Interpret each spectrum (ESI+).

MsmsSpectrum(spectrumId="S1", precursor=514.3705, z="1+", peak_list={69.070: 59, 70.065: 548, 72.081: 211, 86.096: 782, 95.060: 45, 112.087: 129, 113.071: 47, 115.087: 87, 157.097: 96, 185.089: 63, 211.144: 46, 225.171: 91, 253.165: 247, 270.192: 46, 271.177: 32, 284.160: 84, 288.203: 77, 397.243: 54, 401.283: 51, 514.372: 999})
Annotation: Ion C24H48N7O5+, likely [M+H]+ of C24H47N7O5; structure open. RT 4.1 min.
Peak assignments: 69.070 C5H9+; 70.065 C4H8N+; 72.081 C4H10N+; 86.096 C5H12N+; 95.060 C5H7N2+; 112.087 C5H10N3+; 113.071 C5H9N2O+; 115.087 C5H11N2O+; 157.097 C7H13N2O2+; 211.144 C11H19N2O2+; 225.171 C11H21N4O+; 253.165 C12H21N4O2+; 270.192 C12H24N5O2+; 271.177 C12H23N4O3+; 284.160 C13H22N3O4+; 288.203 C12H26N5O3+; 397.243 C19H33N4O5+; 514.372 precursor

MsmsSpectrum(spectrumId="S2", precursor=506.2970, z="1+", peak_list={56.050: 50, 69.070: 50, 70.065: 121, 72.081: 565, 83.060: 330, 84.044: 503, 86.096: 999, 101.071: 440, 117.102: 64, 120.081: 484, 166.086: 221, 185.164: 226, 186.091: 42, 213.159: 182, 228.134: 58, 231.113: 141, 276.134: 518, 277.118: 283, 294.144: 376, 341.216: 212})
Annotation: Ion C25H40N5O6+, likely [M+H]+ of C25H39N5O6; structure open. RT 4.1 min.
Peak assignments: 56.050 C3H6N+; 69.070 C5H9+; 70.065 C4H8N+; 72.081 C4H10N+; 83.060 C4H7N2+; 84.044 C4H6NO+; 86.096 C5H12N+; 101.071 C4H9N2O+; 117.102 C5H13N2O+; 120.081 C8H10N+; 166.086 C9H12NO2+; 185.164 C10H21N2O+; 186.091 C12H12NO+; 213.159 C11H21N2O2+; 228.134 C10H18N3O3+; 231.113 C13H15N2O2+; 276.134 C14H18N3O3+; 277.118 C14H17N2O4+; 294.144 C14H20N3O4+; 341.216 C16H29N4O4+
Chance of each structure for C25H39N5O6 [M+H]+: CCC(C)C(N)C(=O)NC(C(=O)NC(CCC(N)=O)C(=O)NC(Cc1ccccc1)C(=O)O)C(C)C (in silico) (20%); something else (80%)

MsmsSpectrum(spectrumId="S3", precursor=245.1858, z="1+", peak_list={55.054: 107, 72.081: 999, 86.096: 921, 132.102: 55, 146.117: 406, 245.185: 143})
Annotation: Ion C12H25N2O3+, likely [M+H]+ of C12H24N2O3; structure open. Likely class: Carboxylic acids and derivatives. RT 4.1 min.
Peak assignments: 55.054 C4H7+; 72.081 C4H10N+; 86.096 C5H12N+; 132.102 C6H14NO2+; 146.117 C7H16NO2+; 245.185 precursor

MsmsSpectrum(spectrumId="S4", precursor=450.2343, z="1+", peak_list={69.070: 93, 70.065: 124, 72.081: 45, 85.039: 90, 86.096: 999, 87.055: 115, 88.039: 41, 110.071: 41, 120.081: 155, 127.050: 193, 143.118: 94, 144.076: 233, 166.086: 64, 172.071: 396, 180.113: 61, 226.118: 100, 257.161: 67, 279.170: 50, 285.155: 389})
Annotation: Ion C21H32N5O6+, likely [M+H]+ of C21H31N5O6; structure open. Likely class: Polypeptides. RT 4.2 min.
Peak assignments: 69.070 C5H9+; 70.065 C4H8N+; 72.081 C4H10N+; 85.039 C3H5N2O+; 86.096 C5H12N+; 87.055 C3H7N2O+; 88.039 C3H6NO2+; 110.071 C5H8N3+; 120.081 C8H10N+; 127.050 C5H7N2O2+; 143.118 C7H15N2O+; 144.076 C5H10N3O2+; 166.086 C9H12NO2+; 172.071 C6H10N3O3+; 180.113 C9H14N3O+; 226.118 C10H16N3O3+; 257.161 C11H21N4O3+; 279.170 C15H23N2O3+; 285.155 C12H21N4O4+

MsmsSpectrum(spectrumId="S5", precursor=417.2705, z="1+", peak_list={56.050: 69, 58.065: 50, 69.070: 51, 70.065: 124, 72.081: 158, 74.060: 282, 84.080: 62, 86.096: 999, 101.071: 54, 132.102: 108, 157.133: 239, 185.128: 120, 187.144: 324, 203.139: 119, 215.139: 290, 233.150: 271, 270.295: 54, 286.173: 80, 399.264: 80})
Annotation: Ion C19H37N4O6+, likely [M+H]+ of C19H36N4O6; structure open. Likely class: Polypeptides. RT 4.2 min.
Peak assignments: 56.050 C3H6N+; 58.065 C3H8N+; 69.070 C5H9+; 70.065 C4H8N+; 72.081 C4H10N+; 74.060 C3H8NO+; 84.080 C5H10N+; 86.096 C5H12N+; 101.071 C4H9N2O+; 132.102 C6H14NO2+; 157.133 C8H17N2O+; 185.128 C9H17N2O2+; 187.144 C9H19N2O2+; 203.139 C9H19N2O3+; 215.139 C10H19N2O3+

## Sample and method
Species: Mus musculus
Instrument: Q Exactive
Material: feces
Extract: 70% methanol
Title: BAAT knockout mouse metabolome
Tags: Mouse, bile acid, BAAT
Accession: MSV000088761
